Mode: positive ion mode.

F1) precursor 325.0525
strong (>30%): 162.022 [C5H8NO3S+ from *SCC(NC(C)=O)C(=O)O]
medium (5-30%): 116.016 [C4H6NOS+] 146.027 [C5H8NO2S+] 153.999 [C3H8NO2S2+] 164.038 [C5H10NO3S+ from *SCC(NC(C)=O)C(=O)O] 177.999 [C5H8NO2S2+] 237.036 [C7H13N2O3S2+] 279.047 [C9H15N2O4S2+] 283.042 [C8H15N2O5S2+]
weak (<5%): 122.027 [C3H8NO2S+] 163.026
Best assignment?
Level 2: N,N'-Diacetyl-L-cystine | C10H16N2O6S2 | [M+H]+ | CC(=O)NC(CSSCC(NC(C)=O)C(=O)O)C(=O)O. Compound class: Carboxylic acids and derivatives. RT 0.6 min.

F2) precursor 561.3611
strong (>30%): 201.123 [C9H17N2O3+] 243.134 [C11H19N2O4+ from *C(=O)CCC(=O)NCCCCCN(O)C(C)=O] 319.234 [C14H31N4O4+ from *N(O)CCCCCNC(=O)CCC(=O)N(O)CCCCCN] 561.361 [precursor]
medium (5-30%): 165.102 [C9H13N2O+] 183.113 [C9H15N2O2+] 244.137 320.237 361.244 [C16H33N4O5+] 401.239 [C18H33N4O6+] 443.250 [C20H35N4O7+]
weak (<5%): 102.091 [C5H12NO+] 144.102 [C7H14NO2+ from *CCCCCN(O)C(C)=O] 202.127
What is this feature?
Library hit: deferoxamine; C25H48N6O8; [M+H]+; C(CC(=O)NCCCCCN(O)C(=O)CCC(=O)NCCCCCN(O)C(C)=O)C(=O)N(O)CCCCCN. Belongs to Organic acids and derivatives / Carboxylic acids and derivatives. RT 2.2 min.

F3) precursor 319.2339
strong (>30%): 201.123 [C9H17N2O3+] 319.234 [precursor]
medium (5-30%): 100.039 [C4H6NO2+] 102.091 [C5H12NO+] 119.118 [C5H15N2O+] 154.086 [C8H12NO2+] 165.102 [C9H13N2O+]
weak (<5%): 202.127
What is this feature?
Composition C14H31N4O4+; not identified further. Possibly formed in the source. RT 2.2 min.

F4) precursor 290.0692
strong (>30%): 122.027 [C3H8NO2S+] 164.038 [C5H10NO3S+]
medium (5-30%): 118.032 [C4H8NOS+] 127.039 [C6H7O3+] 146.027 [C5H8NO2S+]
Which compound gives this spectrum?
C11H16NO6S+; most likely C11H15NO6S as [M+H]+. No structure assigned. Likely class: Carboxylic acids and derivatives. RT 1.1 min.
Ranked candidates for C11H15NO6S [M+H]+: CC(=O)NC(CSC1CC(=O)CC1C(=O)O)C(=O)O (in silico) 12%; CC(=O)NC(CSCC1C(=O)CC1C(=O)O)C(=O)O 6%; CC(=O)NC(CSC(C=CC=O)CC(=O)O)C(=O)O (in silico) 3%; none of these 79%

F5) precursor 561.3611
strong (>30%): 201.123 [C9H17N2O3+] 243.134 [C11H19N2O4+ from *C(=O)CCC(=O)NCCCCCN(O)C(C)=O] 319.234 [C14H31N4O4+ from *N(O)CCCCCNC(=O)CCC(=O)N(O)CCCCCN] 561.361 [precursor]
medium (5-30%): 183.113 [C9H15N2O2+] 244.137 320.237 361.245 [C16H33N4O5+] 401.239 [C18H33N4O6+] 443.250 [C20H35N4O7+]
weak (<5%): 102.091 [C5H12NO+] 144.102 [C7H14NO2+ from *CCCCCN(O)C(C)=O] 165.102 [C9H13N2O+] 202.127
Best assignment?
[M+H]+ of deferoxamine (C25H48N6O8); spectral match. CC(=O)N(O)CCCCCNC(=O)CCC(=O)N(O)CCCCCNC(=O)CCC(=O)N(O)CCCCCN Stereochemistry is not determined. Belongs to Carboxylic acids and derivatives. RT 2.3 min.

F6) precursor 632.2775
strong (>30%): 175.108 [C7H15N2O3+] 185.128 [C9H17N2O2+] 203.103 [C8H15N2O4+] 211.108 [C10H15N2O3+] 290.134 343.150 412.171 430.182 [C24H26F2NO4+] 632.278 [precursor]
medium (5-30%): 104.071 [C4H10NO2+] 129.102 [C6H13N2O+] 142.086 [C7H12NO2+] 156.066 [C7H10NO3+] 157.134 [C8H17N2O+] 159.077 [C6H11N2O3+] 167.118 [C9H15N2O+] 183.113 186.132 202.071 [C8H12NO5+] 226.118 [C10H16N3O3+] 229.118 272.124 344.154 394.162 413.174 431.186 440.166 [C25H24F2NO4+] 483.209 501.219 511.203 614.267 [C32H38F2N3O7+]
weak (<5%): 113.071 [C5H9N2O+] 130.049 221.114 291.138 596.257 [C32H36F2N3O6+]
What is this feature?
Formula only (level 4): ion C32H40F2N3O8+; adduct uncertain. RT 2.2 min.

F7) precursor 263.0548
strong (>30%): 121.065 149.023 [C8H5O3+] 149.060 [C9H9O2+] 191.034 [C10H7O4+] 191.070 [C11H11O3+] 219.065 [C12H11O4+]
medium (5-30%): 158.118 159.121 163.039 [C9H7O3+] 177.055 [C10H9O3+] 193.050 [C10H9O4+] 221.045 [C11H9O5+] 235.060 [C12H11O5+] 245.044 [C13H9O5+] 263.055 [precursor]
weak (<5%): 104.053 139.039 150.063 181.050 [C9H9O4+] 192.037 217.050
Annotation?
Composition C13H11O6+; not identified further. RT 1.7 min.

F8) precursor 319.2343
strong (>30%): 201.123 [C9H17N2O3+] 319.234 [precursor]
medium (5-30%): 100.039 [C4H6NO2+] 102.091 [C5H12NO+] 119.118 [C5H15N2O+] 154.086 [C8H12NO2+] 165.102 [C9H13N2O+]
weak (<5%): 194.081 202.127 240.138 260.128 301.117
Best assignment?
Composition C14H31N4O4+; not identified further. Possibly formed in the source. RT 2.3 min.

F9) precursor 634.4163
strong (>30%): 132.102 [C6H14NO2+] 202.144 [C10H20NO3+] 562.374 [C32H52NO7+] 580.385 [C32H54NO8+] 598.396 [C32H56NO9+]
medium (5-30%): 109.065 [C7H9O+] 114.091 [C6H12NO+] 131.086 [C10H11+] 166.123 [C10H16NO+] 175.107 184.133 [C10H18NO2+] 200.164 [C11H22NO2+] 201.123 203.103 216.175 [C15H22N+] 227.103 252.196 [C15H26NO2+] 270.207 [C15H28NO3+] 288.082 332.222 [C20H30NO3+] 350.233 368.243 [C20H34NO5+] 386.254 [C20H36NO6+] 403.109 404.113 407.178 [C17H29NO10+•] 526.353 537.240 544.364 [C32H50NO6+] 545.366 563.378 581.388 599.398 616.407 [C32H58NO10+] 617.410 634.417 [precursor]
Best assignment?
C32H60NO11+; most likely C32H59NO11 as [M+H]+. No structure assigned. Likely class: Fatty Acyls. RT 2.3 min.
Ranked candidates for C32H59NO11 [M+H]+: CCC(=O)CC(O)CC(O)CC(O)C=CCC(O)CC(O)CC(O)CC(O)C=CCC(O)CC(O)CCCNC(=O)C(C)C (in silico) 8%; C=CCC(O)C(C)C(=O)CC(O)CC(O)CC(O)C=CCC(O)CC(O)CC(O)CC(O)C=CCC(O)CC(O)CCCN 6%; none of these 86%

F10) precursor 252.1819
strong (>30%): 193.133 [C11H17N2O+] 252.182 [precursor]
medium (5-30%): 235.155 [C12H19N4O+]
weak (<5%): 194.137 207.160
What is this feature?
C12H22N5O+; most likely C12H21N5O as [M+H]+. No structure assigned. RT 1.8 min.
Ranked candidates for C12H21N5O [M+H]+: Arglecin, CC(C)Cc1ncc(CCCNC(=N)N)[nH]c1=O 21%; CC(C)C1C(=O)C(CCCNC(=N)N)=NC=C1N 8%; C=C1NC(CCCN=C(N)N)C(=O)N2CCCC12 (in silico) 3%; none of these 68%

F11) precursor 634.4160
strong (>30%): 132.102 [C6H14NO2+] 202.144 [C10H20NO3+] 562.374 [C32H52NO7+] 580.385 [C32H54NO8+] 598.395 [C32H56NO9+]
medium (5-30%): 105.070 [C8H9+] 109.065 [C7H9O+] 114.091 [C6H12NO+] 131.086 [C10H11+] 166.123 [C10H16NO+] 175.108 184.133 [C10H18NO2+] 195.138 [C12H19O2+] 197.117 [C11H17O3+] 200.164 [C11H22NO2+] 203.148 216.175 [C15H22N+] 252.196 [C15H26NO2+] 270.206 [C15H28NO3+] 275.164 [C17H23O3+] 332.222 [C20H30NO3+] 350.233 368.243 [C20H34NO5+] 386.254 [C20H36NO6+] 436.307 508.343 526.353 544.363 [C32H50NO6+] 545.367 563.379 581.389 599.399 616.405 [C32H58NO10+] 634.417 [precursor]
weak (<5%): 177.127 [C12H17O+] 234.185 [C15H24NO+]
What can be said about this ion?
C32H60NO11+; most likely C32H59NO11 as [M+H]+. No structure assigned. Likely class: Fatty Acyls. RT 2.2 min.
Ranked candidates for C32H59NO11 [M+H]+: CCC(=O)CC(O)CC(O)CC(O)C=CCC(O)CC(O)CC(O)CC(O)C=CCC(O)CC(O)CCCNC(=O)C(C)C (in silico) 8%; C=CCC(O)C(C)C(=O)CC(O)CC(O)CC(O)C=CCC(O)CC(O)CC(O)CC(O)C=CCC(O)CC(O)CCCN 6%; none of these 86%

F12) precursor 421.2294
strong (>30%): 175.108 [C7H15N2O3+] 203.103 [C8H15N2O4+]
medium (5-30%): 104.071 [C4H10NO2+] 132.102 [C6H14NO2+] 159.077 [C6H11N2O3+] 219.134 [C9H19N2O4+] 272.124 [C11H18N3O5+] 272.160 [C12H22N3O4+] 290.135 [C11H20N3O6+] 290.171 [C12H24N3O5+] 403.219 [C17H31N4O7+] 421.229 [precursor]
weak (<5%): 131.082 [C5H11N2O2+] 176.111 201.124 [C9H17N2O3+] 204.106 229.119 308.145 385.208 [C17H29N4O6+]
Annotation?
C17H33N4O8+; most likely C17H32N4O8 as [M+H]+. No structure assigned. RT 1.2 min.

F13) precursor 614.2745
strong (>30%): 614.274 [precursor]
medium (5-30%): 414.156 496.161 [C24H23FN5O6+] 597.245 [C29H34FN6O7+]
weak (<5%): 116.071 [C5H10NO2+] 129.102 [C6H13N2O+] 165.102 175.108 [C7H15N2O3+] 183.113 201.124 [C9H17N2O3+] 203.103 [C8H15N2O4+] 229.155 [C11H21N2O3+] 255.080 294.048 299.069 306.048 314.056 315.063 316.067 332.067 355.143 [C23H19N2O2+] 397.130 415.159 454.150 468.167 469.173 495.178 [C24H24FN6O5+] 497.165 497.232 513.190 [C24H26FN6O6+] 514.171 [C24H25FN5O7+] 554.254 [C27H33FN7O5+] 579.237 [C29H32FN6O6+] 595.232 596.265 [C29H35FN7O6+] 598.249
Which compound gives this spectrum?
Level 4: C29H36FN7O7 | [M+H]+. RT 2.1 min.

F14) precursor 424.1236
strong (>30%): 127.039 [C6H7O3+] 237.076 [C12H13O5+] 263.055 [C13H11O6+] 317.102 [C17H17O6+] 327.086 [C18H15O6+] 340.129 345.097 [C18H17O7+] 407.097 [C19H19O10+]
medium (5-30%): 111.044 [C6H7O2+] 116.071 120.081 166.086 [C9H12NO2+] 219.065 [C12H11O4+] 238.084 [C12H14O5+•] 263.091 [C14H15O5+] 267.054 271.096 [C16H15O4+] 281.065 [C13H13O7+] 299.092 [C17H15O5+] 311.044 319.081 [C16H15O7+] 329.055 341.132 346.100 363.107 [C18H19O8+] 370.139 371.076 [C19H15O8+] 388.151 389.087 [C19H17O9+] 389.170 408.100
weak (<5%): 121.065 [C8H9O+] 188.071 [C11H10NO2+] 257.081 [C15H13O4+] 275.091 [C15H15O5+] 343.081 [C18H15O7+]
Which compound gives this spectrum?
C19H22NO10+; most likely C19H18O10 as [M+NH4]+. No structure assigned. RT 1.7 min.

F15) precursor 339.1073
strong (>30%): 209.081 [C11H13O4+] 303.086 [C16H15O6+] 321.097 [C16H17O7+]
medium (5-30%): 115.039 [C5H7O3+] 127.039 [C6H7O3+] 164.093 177.055 [C10H9O3+] 179.118 189.055 [C11H9O3+] 238.166 257.081 [C15H13O4+] 261.075 [C14H13O5+] 275.091 [C15H15O5+] 285.076 [C16H13O5+] 304.090
weak (<5%): 149.060 [C9H9O2+] 161.060 191.070 [C11H11O3+] 194.027 210.084 221.140 239.170 274.071 305.101 322.101
Which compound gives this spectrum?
Composition C16H19O8+; not identified further. RT 2.1 min.

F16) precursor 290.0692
strong (>30%): 122.027 [C3H8NO2S+] 164.038 [C5H10NO3S+]
medium (5-30%): 118.032 [C4H8NOS+] 127.039 [C6H7O3+] 146.027 [C5H8NO2S+]
What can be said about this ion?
C11H16NO6S+; most likely C11H15NO6S as [M+H]+. No structure assigned. Likely class: Carboxylic acids and derivatives. RT 1.1 min.
Ranked candidates for C11H15NO6S [M+H]+: CC(=O)NC(CSC1CC(=O)CC1C(=O)O)C(=O)O (in silico) 12%; CC(=O)NC(CSCC1C(=O)CC1C(=O)O)C(=O)O 6%; CC(=O)NC(CSC(C=CC=O)CC(=O)O)C(=O)O (in silico) 3%; none of these 79%

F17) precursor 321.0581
strong (>30%): 263.055 [C13H11O6+] 303.047 [C13H12NaO7+]
medium (5-30%): 149.060 [C9H9O2+] 191.034 [C10H7O4+] 191.070 [C11H11O3+] 219.065 [C12H11O4+] 237.076 [C12H13O5+] 277.068 [C12H14NaO6+] 281.065 [C13H13O7+] 304.051 321.058 [precursor]
weak (<5%): 111.044 [C6H7O2+] 127.039
Best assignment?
C13H14NaO8+; most likely C13H14O8 as [M+Na]+. No structure assigned. RT 1.8 min.

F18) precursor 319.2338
strong (>30%): 201.123 [C9H17N2O3+] 319.234 [precursor]
medium (5-30%): 100.039 [C4H6NO2+] 102.091 [C5H12NO+] 119.118 [C5H15N2O+] 154.086 [C8H12NO2+] 165.102 [C9H13N2O+] 202.127 301.082
weak (<5%): 186.113 255.076
Best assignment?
C14H31N4O4+; most likely C14H30N4O4 as [M+H]+. No structure assigned. RT 2.0 min.
Ranked candidates for C14H30N4O4 [M+H]+: NCCCCCN(O)C(=O)CCC(=O)NCCCCCNO (in silico) 15%; NCCCCCN(O)C(=O)CCC(=O)N(O)CCCCCN (in silico) 6%; none of these 79%

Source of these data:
Sample origin: Streptomyces sp.
MS platform: Q Exactive
Study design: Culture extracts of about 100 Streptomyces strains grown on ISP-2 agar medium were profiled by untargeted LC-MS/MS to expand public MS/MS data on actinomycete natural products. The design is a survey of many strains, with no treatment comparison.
Material: culture extract
Time: 14 days
Medium: ISP-2 agar
Extract: methanol
Method: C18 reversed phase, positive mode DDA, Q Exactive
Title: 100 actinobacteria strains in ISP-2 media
